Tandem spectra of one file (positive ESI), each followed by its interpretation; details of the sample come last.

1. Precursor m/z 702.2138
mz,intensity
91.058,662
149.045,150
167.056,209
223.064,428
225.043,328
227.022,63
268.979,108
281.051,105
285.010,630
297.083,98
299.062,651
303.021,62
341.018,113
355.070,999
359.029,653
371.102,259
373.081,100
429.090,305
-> No confident match or formula. Retention 11.7 min.

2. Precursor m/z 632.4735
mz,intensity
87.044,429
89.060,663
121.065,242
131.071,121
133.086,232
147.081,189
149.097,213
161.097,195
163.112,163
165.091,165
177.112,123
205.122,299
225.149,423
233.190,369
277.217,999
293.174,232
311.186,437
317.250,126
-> Likely formula C34H62O9 ([M+NH4]+, ion C34H66NO9+). Confidence 0.98. Retention 10.9 min.
Fragment ions: 87.044 = C4H7O2+ | 121.065 = C8H9O+ | 131.071 = C6H11O3+ | 147.081 = C10H11O+ | 149.097 = C10H13O+ | 161.097 = C11H13O+ | 163.112 = C11H15O+ | 165.091 = C10H13O2+ | 205.122 = C13H17O2+ | 225.149 = C13H21O3+ | 233.190 = C16H25O+ | 277.217 = C18H29O2+ | 293.174 = C17H25O4+ | 311.186 = C17H27O5+

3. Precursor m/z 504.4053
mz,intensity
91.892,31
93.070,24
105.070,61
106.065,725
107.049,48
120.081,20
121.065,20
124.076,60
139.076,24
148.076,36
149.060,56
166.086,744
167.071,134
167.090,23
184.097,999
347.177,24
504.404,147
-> Ion formula probably C31H54NO4+. Confidence 0.63. Retention 11.7 min.
Fragment ions: 105.070 = C8H9+ | 106.065 = C7H8N+ | 107.049 = C7H7O+ | 124.076 = C7H10NO+ | 149.060 = C9H9O2+ | 166.086 = C9H12NO2+ | 167.071 = C9H11O3+ | 184.097 = C9H14NO3+ | 504.404 = C31H54NO4+ precursor

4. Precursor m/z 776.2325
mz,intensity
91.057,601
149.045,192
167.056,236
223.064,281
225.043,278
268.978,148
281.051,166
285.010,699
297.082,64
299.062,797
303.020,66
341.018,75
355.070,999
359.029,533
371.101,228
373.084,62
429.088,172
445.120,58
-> Unassigned. Retention 12.3 min.

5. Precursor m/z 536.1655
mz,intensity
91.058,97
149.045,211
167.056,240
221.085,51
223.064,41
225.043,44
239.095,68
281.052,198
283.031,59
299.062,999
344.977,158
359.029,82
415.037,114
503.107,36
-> Not annotated. Retention 11.7 min.

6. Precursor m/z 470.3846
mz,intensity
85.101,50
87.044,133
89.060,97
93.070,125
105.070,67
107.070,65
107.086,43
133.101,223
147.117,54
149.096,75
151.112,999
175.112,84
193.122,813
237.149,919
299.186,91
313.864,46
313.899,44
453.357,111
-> Ion formula probably C27H52NO5+. Confidence 0.59. Retention 11.4 min.
Fragment ions: 85.101 = C6H13+ | 87.044 = C4H7O2+ | 93.070 = C7H9+ | 105.070 = C8H9+ | 107.070 = C4H11O3+ | 107.086 = C8H11+ | 133.101 = C10H13+ | 147.117 = C11H15+ | 149.096 = C10H13O+ | 151.112 = C10H15O+ | 175.112 = C12H15O+ | 193.122 = C12H17O2+ | 237.149 = C14H21O3+ | 299.186 = C16H27O5+ | 453.357 = C27H49O5+

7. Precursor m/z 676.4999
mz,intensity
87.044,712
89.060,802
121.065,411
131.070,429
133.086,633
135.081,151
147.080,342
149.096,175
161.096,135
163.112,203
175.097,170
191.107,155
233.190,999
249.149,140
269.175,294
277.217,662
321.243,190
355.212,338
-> Likely formula C36H66O10 ([M+NH4]+, ion C36H70NO10+). Confidence 0.93. Retention 10.9 min.
Candidates for C36H66O10 [M+NH4]+, with the chance of each: CCCCCCCCCCCCc1ccc(OCCOCCOCCOCCOCCOCCOCCOCCOCCO)cc1 (0.07) | CCCCOCCOCCOCCOCCOCCOCCOCCOCCOCCOc1ccc(C(C)(C)CC(C)(C)C)cc1 (in silico) (0.05) | CCCCCCCCc1ccc(OCCOCCOCCOCCOCCOCCOCCOCCOCCOCCCC)cc1 (0.04) | none of these (0.84)
Fragment ions: 87.044 = C4H7O2+ | 121.065 = C8H9O+ | 131.070 = C6H11O3+ | 135.081 = C9H11O+ | 147.080 = C10H11O+ | 149.096 = C10H13O+ | 161.096 = C11H13O+ | 163.112 = C11H15O+ | 175.097 = C8H15O4+ | 191.107 = C12H15O2+ | 233.190 = C16H25O+ | 249.149 = C15H21O3+ | 269.175 = C15H25O4+ | 277.217 = C18H29O2+ | 321.243 = C20H33O3+ | 355.212 = C19H31O6+

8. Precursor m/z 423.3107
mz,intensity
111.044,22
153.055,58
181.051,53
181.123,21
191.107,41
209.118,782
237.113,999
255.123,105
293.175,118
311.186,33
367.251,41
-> The ion is C25H43O5+. Confidence 0.93. Retention 11.1 min.
Fragment ions: 153.055 = C8H9O3+ | 181.051 = C9H9O4+ | 191.107 = C12H15O2+ | 209.118 = C12H17O3+ | 237.113 = C13H17O4+ | 255.123 = C13H19O5+ | 293.175 = C17H25O4+

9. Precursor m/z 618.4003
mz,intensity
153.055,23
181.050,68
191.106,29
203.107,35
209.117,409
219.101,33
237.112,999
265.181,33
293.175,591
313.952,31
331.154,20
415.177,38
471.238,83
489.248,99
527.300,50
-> No confident match or formula. Retention 11.0 min.

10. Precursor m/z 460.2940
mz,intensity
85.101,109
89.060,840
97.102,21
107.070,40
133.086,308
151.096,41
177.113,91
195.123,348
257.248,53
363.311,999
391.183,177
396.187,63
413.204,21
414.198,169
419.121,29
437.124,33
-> Likely formula C20H42O8S ([M+NH4]+, ion C20H46NO8S+). Class: Organic sulfuric acids and derivatives. Confidence 0.98. Retention 13.0 min.
Candidates for C20H42O8S [M+NH4]+, with the chance of each: CCCCCCCCCCCCOCCOCCOCCOCCOS(=O)(=O)O (0.30) | none of these (0.70)
Fragment ions: 85.101 = C6H13+ | 89.060 = C4H9O2+ | 107.070 = C4H11O3+ | 133.086 = C6H13O3+ | 151.096 = C6H15O4+ | 177.113 = C8H17O4+ | 195.123 = C8H19O5+ | 257.248 = C16H33O2+ | 363.311 = C20H43O5+

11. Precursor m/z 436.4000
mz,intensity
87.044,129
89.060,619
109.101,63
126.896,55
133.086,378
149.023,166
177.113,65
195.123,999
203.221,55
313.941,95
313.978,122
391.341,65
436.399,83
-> Likely formula C24H50O5 ([M+NH4]+, ion C24H54NO5+). Confidence 0.93. Retention 11.1 min.
Candidates for C24H50O5 [M+NH4]+, with the chance of each: 2-[2-[2-(2-hexadecoxyethoxy)ethoxy]ethoxy]ethanol, CCCCCCCCCCCCCCCCOCCOCCOCCOCCO (0.51) | none of these (0.49)
Fragment ions: 87.044 = C4H7O2+ | 109.101 = C8H13+ | 195.123 = C8H19O5+ | 436.399 = C24H54NO5+ precursor

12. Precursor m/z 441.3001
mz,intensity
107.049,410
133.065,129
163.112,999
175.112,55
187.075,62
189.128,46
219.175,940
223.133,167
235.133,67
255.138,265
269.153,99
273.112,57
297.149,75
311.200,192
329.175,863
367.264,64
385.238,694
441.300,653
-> The ion is C28H41O4+. Confidence 0.98. Retention 11.0 min.
Fragment ions: 107.049 = C7H7O+ | 133.065 = C9H9O+ | 163.112 = C11H15O+ | 175.112 = C12H15O+ | 187.075 = C12H11O2+ | 189.128 = C13H17O+ | 219.175 = C15H23O+ | 223.133 = C13H19O3+ | 235.133 = C14H19O3+ | 255.138 = C17H19O2+ | 269.153 = C18H21O2+ | 273.112 = C16H17O4+ | 297.149 = C19H21O3+ | 311.200 = C21H27O2+ | 329.175 = C20H25O4+ | 367.264 = C25H35O2+ | 385.238 = C24H33O4+ | 441.300 = C28H41O4+ precursor

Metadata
Source given for the study: Ocean Environmental Samples
MS platform: Q Exactive
Study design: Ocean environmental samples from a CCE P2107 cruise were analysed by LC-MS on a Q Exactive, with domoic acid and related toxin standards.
Method: Q Exactive
Setting: ocean, CCE P2107 cruise
Study: 220420 CCEP2107JA EnvMetabOrbi
